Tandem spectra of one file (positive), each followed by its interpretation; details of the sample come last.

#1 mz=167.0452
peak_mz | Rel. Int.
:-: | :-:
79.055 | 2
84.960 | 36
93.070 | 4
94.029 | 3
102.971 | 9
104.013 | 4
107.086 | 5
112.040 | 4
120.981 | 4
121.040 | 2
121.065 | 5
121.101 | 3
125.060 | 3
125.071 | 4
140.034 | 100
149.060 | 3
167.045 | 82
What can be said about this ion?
C7H7N2O3+; most likely C7H6N2O3 as [M+H]+. No structure assigned. Likely class: Pyridines and derivatives. Estimated probability 0.98. Retention time: 2.5 min.
Assigned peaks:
- 112.040 C5H6NO2+ (loss of C2HNO)
- 140.034 C6H6NO3+ (loss of HCN)
- 167.045 C7H7N2O3+ precursor
Structure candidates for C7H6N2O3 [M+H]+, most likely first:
- 6-carbamoylpyridine-2-carboxylic acid, NC(=O)c1cccc(C(=O)O)n1 (0.12)
- 2-carbamoylpyridine-4-carboxylic acid, NC(=O)c1cc(C(=O)O)ccn1 (0.08)
- other (0.80)

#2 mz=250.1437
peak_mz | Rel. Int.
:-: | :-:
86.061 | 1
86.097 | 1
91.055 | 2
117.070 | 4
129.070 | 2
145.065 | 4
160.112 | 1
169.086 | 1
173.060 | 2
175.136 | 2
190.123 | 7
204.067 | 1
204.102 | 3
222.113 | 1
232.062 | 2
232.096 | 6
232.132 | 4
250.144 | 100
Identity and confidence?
Ion formula C14H20NO3+; adduct and structure open. Estimated probability 0.97. Retention time: 2.6 min.
Assigned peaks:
- 86.061 C4H8NO+ (loss of C10H12O2)
- 86.097 C5H12N+ (loss of C9H8O3)
- 91.055 C7H7+ (loss of C7H13NO3)
- 117.070 C9H9+ (loss of C5H11NO3)
- 129.070 C10H9+ (loss of C4H11NO3)
- 145.065 C10H9O+ (loss of C4H11NO2)
- 160.112 C11H14N+ (loss of C3H6O3)
- 169.086 C9H13O3+ (loss of C5H7N)
- 173.060 C11H9O2+ (loss of C3H11NO)
- 175.136 C12H17N+•
- 190.123 C12H16NO+ (loss of C2H4O2)
- 204.102 C12H14NO2+ (loss of C2H6O)
- 222.113 C12H16NO3+ (loss of C2H4)
- 250.144 C14H20NO3+ precursor

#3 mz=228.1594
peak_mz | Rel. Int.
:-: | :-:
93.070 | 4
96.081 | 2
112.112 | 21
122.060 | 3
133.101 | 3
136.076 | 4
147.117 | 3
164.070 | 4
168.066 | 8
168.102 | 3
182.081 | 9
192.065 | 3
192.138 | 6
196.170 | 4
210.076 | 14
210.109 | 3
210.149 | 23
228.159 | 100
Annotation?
Ion formula C12H22NO3+; adduct and structure open. Estimated probability 0.92. Retention time: 2.6 min.
Assigned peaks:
- 93.070 C7H9+ (loss of C5H13NO3)
- 96.081 C6H10N+ (loss of C6H12O3)
- 112.112 C7H14N+ (loss of C5H8O3)
- 122.060 C7H8NO+ (loss of C5H14O2)
- 133.101 C10H13+ (loss of C2H9NO3)
- 147.117 C11H15+ (loss of CH7NO3)
- 168.102 C9H14NO2+ (loss of C3H8O)
- 192.138 C12H18NO+ (loss of 2 H2O)
- 210.149 C12H20NO2+ (loss of H2O)
- 228.159 C12H22NO3+ precursor

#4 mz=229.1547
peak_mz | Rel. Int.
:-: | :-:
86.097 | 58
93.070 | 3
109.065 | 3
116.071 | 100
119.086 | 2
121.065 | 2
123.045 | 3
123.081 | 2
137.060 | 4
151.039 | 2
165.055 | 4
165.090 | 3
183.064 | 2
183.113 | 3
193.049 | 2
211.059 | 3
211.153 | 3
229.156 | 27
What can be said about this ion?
C11H21N2O3+; most likely C11H20N2O3 as [M+H]+. No structure assigned. Estimated probability 0.95. Retention time: 2.7 min.
Assigned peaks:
- 86.097 C5H12N+ (loss of C6H9NO3)
- 116.071 C5H10NO2+ (loss of C6H11NO)
- 137.060 C8H9O2+ (loss of C3H12N2O)
- 229.156 C11H21N2O3+ precursor
Structure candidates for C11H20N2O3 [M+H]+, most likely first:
- Leucylproline, CC(C)CC(N)C(=O)N1CCCC1C(=O)O (0.12)
- H-Ile-Pro-OH, CCC(C)C(N)C(=O)N1CCCC1C(=O)O (0.11)
- other (0.77)

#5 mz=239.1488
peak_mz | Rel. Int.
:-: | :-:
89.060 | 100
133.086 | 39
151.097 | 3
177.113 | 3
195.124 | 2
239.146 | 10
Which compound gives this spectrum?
Ion formula C10H23O6+; adduct and structure open. Likely class: Organooxygen compounds. Estimated probability 1.00. Retention time: 2.8 min.
Assigned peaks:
- 89.060 C4H9O2+ (loss of C6H14O4)
- 133.086 C6H13O3+ (loss of C4H10O3)

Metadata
Source given for the study: environmental samples
Acquired on: Q Exactive
Study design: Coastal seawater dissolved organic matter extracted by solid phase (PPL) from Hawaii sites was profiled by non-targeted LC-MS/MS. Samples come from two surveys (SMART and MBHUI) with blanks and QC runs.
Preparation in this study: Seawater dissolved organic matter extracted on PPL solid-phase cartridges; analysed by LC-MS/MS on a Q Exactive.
Run details: setting: coastal survey (SMART); material: seawater dissolved organic matter (PPL extract); extract: PPL solid phase extraction
Title: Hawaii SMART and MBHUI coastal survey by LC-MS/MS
